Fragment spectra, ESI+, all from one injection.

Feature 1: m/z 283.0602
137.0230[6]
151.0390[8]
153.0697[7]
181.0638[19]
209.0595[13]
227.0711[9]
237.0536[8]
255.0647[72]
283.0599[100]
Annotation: Fragments: 255.0647 C15H11O4+, 209.0595 C14H9O2+, 181.0638 C13H9O+. The ion is C16H11O5+. It comes off at 7.1 min.

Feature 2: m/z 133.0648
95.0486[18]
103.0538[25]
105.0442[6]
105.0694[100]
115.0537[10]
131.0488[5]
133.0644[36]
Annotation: Assigned ions: 105.0694 C8H9+, 103.0538 C8H7+. The ion is C9H9O+. It comes off at 7.2 min.

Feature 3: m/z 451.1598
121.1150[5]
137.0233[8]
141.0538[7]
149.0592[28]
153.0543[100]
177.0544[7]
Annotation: Fragments: 177.0544 C10H9O3+, 153.0543 C8H9O3+, 149.0592 C9H9O2+, 141.0538 C7H9O3+, 137.0233 C7H5O3+. The ion is C22H27O10+. Class: Flavonoids. It comes off at 6.2 min.

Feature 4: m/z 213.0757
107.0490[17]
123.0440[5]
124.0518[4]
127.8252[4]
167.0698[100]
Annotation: Fragments: 167.0698 C9H11O3+, 123.0440 C7H7O2+, 107.0490 C7H7O+. Ion C10H13O5+, likely [M+H]+ of C10H12O5; structure open. It comes off at 6.0 min.
Ranked candidates for C10H12O5 [M+H]+: COc1cc(CC(=O)O)cc(OC)c1O, p=0.46; something else, p=0.54

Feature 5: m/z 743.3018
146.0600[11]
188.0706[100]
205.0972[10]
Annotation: Precursor ion composition C23H50F3N4O19+; no structure assigned. It comes off at 5.7 min.

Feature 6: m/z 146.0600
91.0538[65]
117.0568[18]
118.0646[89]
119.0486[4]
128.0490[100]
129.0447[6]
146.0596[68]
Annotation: Assigned ions: 128.0490 C9H6N+, 119.0486 C8H7O+, 118.0646 C8H8N+, 91.0538 C7H7+. The ion is C9H8NO+. May be an in-source fragment. It comes off at 5.5 min.

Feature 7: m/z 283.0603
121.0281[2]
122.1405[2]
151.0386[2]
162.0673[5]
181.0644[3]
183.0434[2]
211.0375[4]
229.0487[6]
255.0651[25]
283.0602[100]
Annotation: Main product ions: 255.0651 C15H11O4+, 229.0487 C13H9O4+, 211.0375 C13H7O3+, 181.0644 C13H9O+, 151.0386 C8H7O3+, 121.0281 C7H5O2+. The ion is C16H11O5+. It comes off at 6.5 min.

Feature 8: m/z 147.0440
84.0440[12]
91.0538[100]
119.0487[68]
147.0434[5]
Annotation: Fragments: 119.0487 C8H7O+, 91.0538 C7H7+. The ion is C9H7O2+. It comes off at 2.7 min.

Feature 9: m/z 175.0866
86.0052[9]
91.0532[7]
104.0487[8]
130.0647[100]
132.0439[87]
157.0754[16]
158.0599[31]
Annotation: Main product ions: 158.0599 C10H8NO+, 157.0754 C10H9N2+, 132.0439 C8H6NO+, 130.0647 C9H8N+, 104.0487 C7H6N+, 91.0532 C7H7+. Ion C10H11N2O+, likely [M+H]+ of C10H10N2O; structure open. It comes off at 2.8 min.

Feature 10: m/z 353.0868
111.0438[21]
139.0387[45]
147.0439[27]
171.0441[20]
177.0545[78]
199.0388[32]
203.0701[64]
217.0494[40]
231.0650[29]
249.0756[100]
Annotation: Fragment formulas: 249.0756 C13H13O5+, 217.0494 C12H9O4+, 203.0701 C12H11O3+, 199.0388 C12H7O3+, 177.0545 C10H9O3+, 139.0387 C7H7O3+. Ion C16H17O9+, likely [M+H]+ of C16H16O9; structure open. It comes off at 5.8 min.

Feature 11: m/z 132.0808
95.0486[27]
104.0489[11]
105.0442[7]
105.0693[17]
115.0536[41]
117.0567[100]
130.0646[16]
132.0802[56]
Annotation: Main product ions: 115.0536 C9H7+, 105.0693 C8H9+, 104.0489 C7H6N+. The ion is C9H10N+. May be an in-source fragment. It comes off at 5.7 min.

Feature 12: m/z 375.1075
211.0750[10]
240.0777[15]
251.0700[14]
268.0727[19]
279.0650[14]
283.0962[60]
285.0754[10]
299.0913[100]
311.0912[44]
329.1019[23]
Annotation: Assigned ions: 299.0913 C17H15O5+, 283.0962 C17H15O4+. Ion C19H19O8+, likely [M+H]+ of C19H18O8; structure open. It comes off at 5.5 min.
Ranked candidates for C19H18O8 [M+H]+: COc1cc(C2Oc3c(OC)cc(C(=O)C(=O)O)cc3C2CO)ccc1O (in silico), p=0.16; something else, p=0.84

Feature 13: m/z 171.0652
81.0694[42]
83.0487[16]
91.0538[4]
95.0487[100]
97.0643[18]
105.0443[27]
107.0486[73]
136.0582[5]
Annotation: Peaks explained: 107.0486 C7H7O+, 95.0487 C6H7O+. Ion C8H11O4+, likely [M+H]+ of C8H10O4; structure open. It comes off at 6.3 min.
Ranked candidates for C8H10O4 [M+H]+: 1,6-dihydroxy-5-methylcyclohexa-2,4-dienecarboxylic acid, CC1=CC=CC(O)(C(=O)O)C1O, p=0.07; 5,6-dihydroxy-3a,4,5,6-tetrahydro-3H-2-benzofuran-1-one, O=C1OCC2CC(O)C(O)C=C12, p=0.04; 5-hydroxy-4,10-dioxatricyclo[5.2.1.02,6]decan-3-one, O=C1OC(O)C2C3CCC(O3)C12, p=0.03; something else, p=0.86

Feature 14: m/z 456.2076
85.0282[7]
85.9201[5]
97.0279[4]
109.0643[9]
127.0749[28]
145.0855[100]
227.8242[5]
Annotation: Fragment formulas: 145.0855 C7H13O3+, 127.0749 C7H11O2+. Ion C18H34NO12+, likely [M+NH4]+ of C18H30O12; structure open. It comes off at 5.9 min.

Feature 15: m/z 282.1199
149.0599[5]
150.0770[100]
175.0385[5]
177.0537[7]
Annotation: The ion is C11H16N5O4+. It comes off at 3.0 min.

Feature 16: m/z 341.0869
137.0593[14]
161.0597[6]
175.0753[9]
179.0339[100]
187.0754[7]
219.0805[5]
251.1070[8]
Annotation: Ion C15H17O9+, likely [M+H]+ of C15H16O9; structure open. It comes off at 6.8 min.
Ranked candidates for C15H16O9 [M+H]+: Esculin, O=c1ccc2cc(OC3OC(CO)C(O)C(O)C3O)c(O)cc2o1, p=0.30; Daphnin, O=c1ccc2ccc(OC3OC(CO)C(O)C(O)C3O)c(O)c2o1, p=0.05; Cichoriin, O=c1ccc2cc(O)c(OC3OC(CO)C(O)C(O)C3O)cc2o1, p=0.03; something else, p=0.62

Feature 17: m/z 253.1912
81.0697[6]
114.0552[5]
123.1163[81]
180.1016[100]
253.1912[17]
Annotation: Assigned ions: 180.1016 C10H14NO2+, 123.1163 C9H15+, 114.0552 C5H8NO2+, 81.0697 C6H9+. Ion C14H25N2O2+, likely [M+H]+ of C14H24N2O2; structure open. It comes off at 5.8 min.
Ranked candidates for C14H24N2O2 [M+H]+: CC1CC(=O)N(C2CC(C)(C)NC(C)(C)C2)C1=O, p=0.34; 1-(2,2,6,6-tetramethylpiperidin-4-yl)piperidine-2,6-dione, CC1(C)CC(N2C(=O)CCCC2=O)CC(C)(C)N1, p=0.15; something else, p=0.51

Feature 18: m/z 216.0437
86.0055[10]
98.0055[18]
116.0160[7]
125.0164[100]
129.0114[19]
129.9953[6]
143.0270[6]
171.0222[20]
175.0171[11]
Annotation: Peaks explained: 175.0171 C5H7N2O3S+, 171.0222 C6H7N2O2S+, 129.0114 C4H5N2OS+, 125.0164 C5H5N2S+, 98.0055 C4H4NS+, 86.0055 C3H4NS+. Ion C7H10N3O3S+, likely [M+H]+ of C7H9N3O3S; structure open. It comes off at 3.4 min.
Ranked candidates for C7H9N3O3S [M+H]+: 2-(2-acetamido-1,3-thiazol-4-yl)-2-aminoacetic acid, CC(=O)Nc1nc(C(N)C(=O)O)cs1, p=0.06; NC(=O)CNc1nc(CC(=O)O)cs1, p=0.06; something else, p=0.88

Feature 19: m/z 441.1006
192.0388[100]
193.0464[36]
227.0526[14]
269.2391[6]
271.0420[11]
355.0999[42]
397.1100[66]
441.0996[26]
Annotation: Main product ions: 397.1100 C16H22NaO10+, 355.0999 C14H20NaO9+, 193.0464 C8H10NaO4+. Ion C17H22NaO12+, likely [M+Na]+ of C17H22O12; structure open. Class: Organooxygen compounds. It comes off at 5.7 min.
Ranked candidates for C17H22O12 [M+Na]+: COc1cc(O)cc(OC)c1OC1OC(COC(=O)CC(=O)O)C(O)C(O)C1O (in silico), p=0.13; COc1cc(OC2OC(COC(=O)CC(=O)O)C(O)C(O)C2O)cc(OC)c1O (in silico), p=0.11; something else, p=0.76

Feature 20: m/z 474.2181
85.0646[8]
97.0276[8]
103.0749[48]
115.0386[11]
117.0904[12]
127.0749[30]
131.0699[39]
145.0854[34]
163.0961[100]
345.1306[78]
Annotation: Main product ions: 163.0961 C7H15O4+, 145.0854 C7H13O3+, 131.0699 C6H11O3+, 127.0749 C7H11O2+, 117.0904 C6H13O2+, 103.0749 C5H11O2+. Ion C18H36NO13+, likely [M+NH4]+ of C18H32O13; structure open. It comes off at 5.1 min.

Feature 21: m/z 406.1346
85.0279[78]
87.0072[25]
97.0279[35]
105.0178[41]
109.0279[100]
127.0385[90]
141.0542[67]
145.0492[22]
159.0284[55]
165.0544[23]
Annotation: Peaks explained: 127.0385 C6H7O3+, 109.0279 C6H5O2+. Ion C16H24NO11+, likely [M+NH4]+ of C16H20O11; structure open. Class: Organooxygen compounds. It comes off at 5.9 min.
Ranked candidates for C16H20O11 [M+NH4]+: COc1cc(OC2OC(COC(=O)CC(=O)O)C(O)C(O)C2O)ccc1O (in silico), p=0.13; something else, p=0.87

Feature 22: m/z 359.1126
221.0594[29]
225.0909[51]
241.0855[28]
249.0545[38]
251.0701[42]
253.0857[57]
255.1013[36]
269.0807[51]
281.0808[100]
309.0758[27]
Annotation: Peaks explained: 281.0808 C17H13O4+, 253.0857 C16H13O3+, 225.0909 C15H13O2+. Ion C19H19O7+, likely [M+H]+ of C19H18O7; structure open. It comes off at 6.7 min.

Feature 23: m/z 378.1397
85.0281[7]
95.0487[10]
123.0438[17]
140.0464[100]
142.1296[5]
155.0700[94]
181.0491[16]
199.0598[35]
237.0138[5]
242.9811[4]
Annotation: Main product ions: 199.0598 C9H11O5+, 181.0491 C9H9O4+, 155.0700 C8H11O3+, 123.0438 C7H7O2+, 95.0487 C6H7O+, 85.0281 C4H5O2+. Glucosyringic acid, COc1cc(C(=O)O)cc(OC)c1OC1OC(CO)C(O)C(O)C1O or a close isomer (C15H20O10, [M+NH4]+). Class: Tannins. It comes off at 4.6 min.
Ranked candidates for C15H20O10 [M+NH4]+: Glucosyringic acid, COc1cc(C(=O)O)cc(OC)c1OC1OC(CO)C(O)C(O)C1O, p=0.39; Benzoic acid + 1O, 2MeO, O-Hex, COc1cc(C(=O)OC2OC(CO)C(O)C(O)C2O)cc(OC)c1O, p=0.12; something else, p=0.49

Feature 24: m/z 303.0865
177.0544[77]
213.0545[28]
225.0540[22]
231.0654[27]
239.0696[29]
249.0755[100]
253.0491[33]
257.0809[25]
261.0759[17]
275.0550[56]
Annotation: Fragment formulas: 275.0550 C14H11O6+, 253.0491 C15H9O4+, 249.0755 C13H13O5+, 177.0544 C10H9O3+. Ion C16H15O6+, likely [M+H]+ of C16H14O6; structure open. It comes off at 5.3 min.

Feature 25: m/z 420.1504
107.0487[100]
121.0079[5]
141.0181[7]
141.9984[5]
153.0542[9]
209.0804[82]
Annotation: Main product ions: 209.0804 C11H13O4+, 107.0487 C7H7O+. Ion C17H26NO11+, likely [M+NH4]+ of C17H22O11; structure open. Class: Organooxygen compounds. It comes off at 6.4 min.

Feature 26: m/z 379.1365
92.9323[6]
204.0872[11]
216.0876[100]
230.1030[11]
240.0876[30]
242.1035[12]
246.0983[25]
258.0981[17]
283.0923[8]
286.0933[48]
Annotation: Fragments: 286.0933 C13H12N5O3+, 216.0876 C10H10N5O+. Ion C15H19N6O6+, likely [M+H]+ of C15H18N6O6; structure open. It comes off at 5.9 min.
Ranked candidates for C15H18N6O6 [M+H]+: COC(=O)NC(C(=O)O)C(O)Cc1c(C)nc2n(C)c3nc[nH]c3c(=O)n12 (in silico), p=0.22; something else, p=0.78

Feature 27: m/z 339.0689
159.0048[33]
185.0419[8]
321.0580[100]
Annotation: Assigned ions: 321.0580 C13H14NaO8+, 159.0048 C7H4NaO3+. Ion C13H16NaO9+, likely [M+Na]+ of C13H16O9; structure open. It comes off at 4.3 min.

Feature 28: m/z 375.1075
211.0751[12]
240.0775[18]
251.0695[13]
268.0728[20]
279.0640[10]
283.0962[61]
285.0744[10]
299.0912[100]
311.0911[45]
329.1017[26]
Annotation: Assigned ions: 299.0912 C17H15O5+, 283.0962 C17H15O4+. Ion C19H19O8+, likely [M+H]+ of C19H18O8; structure open. It comes off at 3.4 min.
Ranked candidates for C19H18O8 [M+H]+: COc1cc(C2Oc3c(OC)cc(C(=O)C(=O)O)cc3C2CO)ccc1O (in silico), p=0.16; something else, p=0.84

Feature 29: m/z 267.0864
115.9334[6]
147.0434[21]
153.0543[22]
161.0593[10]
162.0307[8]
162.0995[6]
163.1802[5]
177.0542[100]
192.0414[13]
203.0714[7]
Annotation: Main product ions: 177.0542 C10H9O3+, 153.0543 C8H9O3+, 147.0434 C9H7O2+. The ion is C13H15O6+. It comes off at 3.2 min.

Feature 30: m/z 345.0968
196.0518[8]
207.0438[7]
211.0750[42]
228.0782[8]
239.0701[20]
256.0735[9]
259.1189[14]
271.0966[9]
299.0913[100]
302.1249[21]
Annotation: Ion C18H17O7+, likely [M+H]+ of C18H16O7; structure open. Class: 2-arylbenzofuran flavonoids. It comes off at 5.5 min.
Ranked candidates for C18H16O7 [M+H]+: COc1cc(-c2oc3cc(OC)c(O)cc3c2CC(=O)O)ccc1O (in silico), p=0.16; COc1cc(C=O)cc(-c2cc(C=CC(=O)O)cc(OC)c2O)c1O, p=0.07; something else, p=0.77

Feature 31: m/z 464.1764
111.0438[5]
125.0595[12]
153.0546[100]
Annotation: Assigned ions: 153.0546 C8H9O3+, 125.0595 C7H9O2+. Ion C19H30NO12+, likely [M+NH4]+ of C19H26O12; structure open. It comes off at 6.0 min.
Ranked candidates for C19H26O12 [M+NH4]+: COc1cc(C=O)ccc1OC1OC(COC2OCC(O)C(O)C2O)C(O)C(O)C1O (in silico), p=0.15; Bretschneideroside a, COc1cc(C=O)ccc1OC1OC(COC2OCC(O)(CO)C2O)C(O)C(O)C1O, p=0.06; something else, p=0.79

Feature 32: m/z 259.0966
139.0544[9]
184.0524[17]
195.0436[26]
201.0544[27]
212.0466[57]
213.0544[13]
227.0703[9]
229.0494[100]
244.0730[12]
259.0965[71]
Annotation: Peaks explained: 229.0494 C13H9O4+, 201.0544 C12H9O3+. Ion C15H15O4+, likely [M+H]+ of C15H14O4; structure open. It comes off at 6.7 min.

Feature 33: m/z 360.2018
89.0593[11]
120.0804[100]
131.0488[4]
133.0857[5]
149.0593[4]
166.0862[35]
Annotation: Peaks explained: 166.0862 C9H12NO2+, 149.0593 C9H9O2+, 133.0857 C6H13O3+, 131.0488 C9H7O+, 89.0593 C4H9O2+. Precursor ion composition C17H30NO7+; no structure assigned. It comes off at 3.5 min.

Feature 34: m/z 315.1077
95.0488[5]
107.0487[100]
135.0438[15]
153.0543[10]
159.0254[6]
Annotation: Ion C14H19O8+, likely [M+H]+ of C14H18O8; structure open. It comes off at 6.7 min.

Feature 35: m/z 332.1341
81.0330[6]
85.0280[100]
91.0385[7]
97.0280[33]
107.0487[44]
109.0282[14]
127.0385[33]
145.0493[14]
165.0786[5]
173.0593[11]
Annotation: Assigned ions: 127.0385 C6H7O3+, 107.0487 C7H7O+, 85.0280 C4H5O2+. The ion is C14H22NO8+. It comes off at 4.6 min.

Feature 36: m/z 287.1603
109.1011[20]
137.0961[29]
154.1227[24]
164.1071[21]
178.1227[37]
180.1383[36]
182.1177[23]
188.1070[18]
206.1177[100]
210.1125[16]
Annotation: Fragment formulas: 206.1177 C12H16NO2+, 178.1227 C11H16NO+. Ion C13H23N2O5+, likely [M+H]+ of C13H22N2O5; structure open. It comes off at 5.9 min.

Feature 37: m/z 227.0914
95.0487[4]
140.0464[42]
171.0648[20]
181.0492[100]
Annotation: Fragment formulas: 181.0492 C9H9O4+, 171.0648 C8H11O4+, 95.0487 C6H7O+. The ion is C11H15O5+. Class: Organooxygen compounds. It comes off at 7.0 min.

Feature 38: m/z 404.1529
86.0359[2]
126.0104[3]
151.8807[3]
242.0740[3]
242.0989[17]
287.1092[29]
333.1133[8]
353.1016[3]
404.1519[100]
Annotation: Peaks explained: 287.1092 C11H20NaO7+, 242.0989 C9H17NNaO5+. Ion C15H27NNaO10+, likely [M+Na]+ of C15H27NO10; structure open. It comes off at 3.6 min.
Ranked candidates for C15H27NO10 [M+Na]+: CC(C)(COC1OC(CO)C(O)C(O)C1O)C(O)C(=O)NCCC(=O)O, p=0.19; something else, p=0.81

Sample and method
Sample origin: Sorghum bicolor
MS platform: Orbitrap Fusion
Study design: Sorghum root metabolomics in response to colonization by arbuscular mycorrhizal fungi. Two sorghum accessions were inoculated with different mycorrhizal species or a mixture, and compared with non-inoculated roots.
Sample: material: root; strain: accession PI29; method: HSS T3 reversed-phase LC, positive ESI, Orbitrap Fusion
Title: Sorghum Root Metabolomics
MassIVE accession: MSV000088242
